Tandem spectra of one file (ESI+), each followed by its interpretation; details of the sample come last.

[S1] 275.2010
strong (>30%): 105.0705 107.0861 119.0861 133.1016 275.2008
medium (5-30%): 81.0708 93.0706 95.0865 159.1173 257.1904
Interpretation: Composition C18H27O2+; not identified further. Likely class: Fatty Acyls. It comes off at 3.8 min.
Peak assignments: 275.2008 C18H27O2+ precursor; 257.1904 C18H25O+; 159.1173 C12H15+; 133.1016 C10H13+; 119.0861 C9H11+; 107.0861 C8H11+; 105.0705 C8H9+; 95.0865 C7H11+; 93.0706 C7H9+; 81.0708 C6H9+

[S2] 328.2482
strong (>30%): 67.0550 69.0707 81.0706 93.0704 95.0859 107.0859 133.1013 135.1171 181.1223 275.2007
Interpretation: Composition C18H34NO4+; not identified further. It comes off at 3.8 min.
Peak assignments: 275.2007 C18H27O2+; 181.1223 C11H17O2+; 135.1171 C10H15+; 133.1013 C10H13+; 107.0859 C8H11+; 95.0859 C7H11+; 93.0704 C7H9+; 81.0706 C6H9+; 69.0707 C5H9+; 67.0550 C5H7+

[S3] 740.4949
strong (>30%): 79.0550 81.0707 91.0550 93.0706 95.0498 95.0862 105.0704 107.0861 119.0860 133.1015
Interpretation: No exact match. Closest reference: a known compound, CC(CCC(O)C(C)(C)O)C1CCC2(C)C3CCC4C(C)(C(=O)OC5OC(CO)C(O)C(O)C5O)C(O)CC(O)C45CC35CCC12C ([M+NH4]+ 686.4474), shifted by +54.0470 (+C4H6). So [M+NH4]+ of C40H66O11. The formula is firmer than the structure. It comes off at 4.0 min.
Peak assignments: 133.1015 C10H13+; 119.0860 C9H11+; 107.0861 C8H11+; 105.0704 C8H9+; 95.0862 C7H11+; 93.0706 C7H9+; 91.0550 C7H7+; 81.0707 C6H9+; 79.0550 C6H7+

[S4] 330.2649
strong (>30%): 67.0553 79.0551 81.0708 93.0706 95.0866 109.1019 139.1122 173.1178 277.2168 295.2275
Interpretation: Likely formula C18H32O4 ([M+NH4]+, ion C18H36NO4+). It comes off at 4.0 min.
Peak assignments: 295.2275 C18H31O3+; 277.2168 C18H29O2+; 173.1178 C9H17O3+; 139.1122 C9H15O+; 109.1019 C8H13+; 95.0866 C7H11+; 93.0706 C7H9+; 81.0708 C6H9+; 79.0551 C6H7+; 67.0553 C5H7+

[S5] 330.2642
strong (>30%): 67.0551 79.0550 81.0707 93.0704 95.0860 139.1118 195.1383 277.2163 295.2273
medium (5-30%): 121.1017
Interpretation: Likely formula C18H32O4 ([M+NH4]+, ion C18H36NO4+). It comes off at 4.0 min.
Peak assignments: 295.2273 C18H31O3+; 277.2163 C18H29O2+; 139.1118 C9H15O+; 121.1017 C9H13+; 95.0860 C7H11+; 93.0704 C7H9+; 81.0707 C6H9+; 79.0550 C6H7+; 67.0551 C5H7+

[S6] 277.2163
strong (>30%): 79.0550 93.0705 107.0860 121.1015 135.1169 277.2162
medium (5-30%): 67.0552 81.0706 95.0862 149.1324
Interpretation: Composition C18H29O2+; not identified further. Likely class: Fatty Acyls. It comes off at 4.3 min.
Peak assignments: 277.2162 C18H29O2+ precursor; 149.1324 C11H17+; 135.1169 C10H15+; 121.1015 C9H13+; 107.0860 C8H11+; 95.0862 C7H11+; 93.0705 C7H9+; 81.0706 C6H9+; 79.0550 C6H7+; 67.0552 C5H7+

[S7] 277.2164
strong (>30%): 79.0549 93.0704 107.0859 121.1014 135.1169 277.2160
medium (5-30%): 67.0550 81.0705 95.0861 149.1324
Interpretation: Composition C18H29O2+; not identified further. Likely class: Fatty Acyls. It comes off at 4.3 min.
Peak assignments: 277.2160 C18H29O2+ precursor; 149.1324 C11H17+; 135.1169 C10H15+; 121.1014 C9H13+; 107.0859 C8H11+; 95.0861 C7H11+; 93.0704 C7H9+; 81.0705 C6H9+; 79.0549 C6H7+; 67.0550 C5H7+

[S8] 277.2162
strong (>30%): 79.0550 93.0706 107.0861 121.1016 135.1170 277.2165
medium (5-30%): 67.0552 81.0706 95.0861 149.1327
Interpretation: Composition C18H29O2+; not identified further. It comes off at 4.4 min.
Peak assignments: 277.2165 C18H29O2+ precursor; 149.1327 C11H17+; 135.1170 C10H15+; 121.1016 C9H13+; 107.0861 C8H11+; 95.0861 C7H11+; 93.0706 C7H9+; 81.0706 C6H9+; 79.0550 C6H7+; 67.0552 C5H7+

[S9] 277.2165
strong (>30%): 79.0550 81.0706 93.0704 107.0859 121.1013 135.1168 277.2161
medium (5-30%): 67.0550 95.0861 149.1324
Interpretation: Composition C18H29O2+; not identified further. It comes off at 4.4 min.
Peak assignments: 277.2161 C18H29O2+ precursor; 149.1324 C11H17+; 135.1168 C10H15+; 121.1013 C9H13+; 107.0859 C8H11+; 95.0861 C7H11+; 93.0704 C7H9+; 81.0706 C6H9+; 79.0550 C6H7+; 67.0550 C5H7+

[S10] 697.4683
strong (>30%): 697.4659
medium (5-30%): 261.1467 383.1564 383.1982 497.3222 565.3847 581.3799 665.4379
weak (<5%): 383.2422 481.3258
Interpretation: Unassigned. It comes off at 4.4 min.

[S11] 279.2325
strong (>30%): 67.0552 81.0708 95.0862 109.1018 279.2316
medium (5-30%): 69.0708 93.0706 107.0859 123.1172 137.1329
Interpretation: Composition C18H31O2+; not identified further. Likely class: Fatty Acyls. It comes off at 4.6 min.
Peak assignments: 279.2316 C18H31O2+ precursor; 137.1329 C10H17+; 123.1172 C9H15+; 109.1018 C8H13+; 107.0859 C8H11+; 95.0862 C7H11+; 93.0706 C7H9+; 81.0708 C6H9+; 69.0708 C5H9+; 67.0552 C5H7+

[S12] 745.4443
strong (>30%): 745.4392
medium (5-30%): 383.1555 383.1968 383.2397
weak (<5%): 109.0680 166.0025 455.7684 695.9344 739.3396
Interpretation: No annotation. It comes off at 4.6 min.

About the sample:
Organism: Quassia africana
Mass spectrometer: Q Exactive
Sample: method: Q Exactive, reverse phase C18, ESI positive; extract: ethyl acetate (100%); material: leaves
Study: sdiv ecometabolomics toydataset
Repository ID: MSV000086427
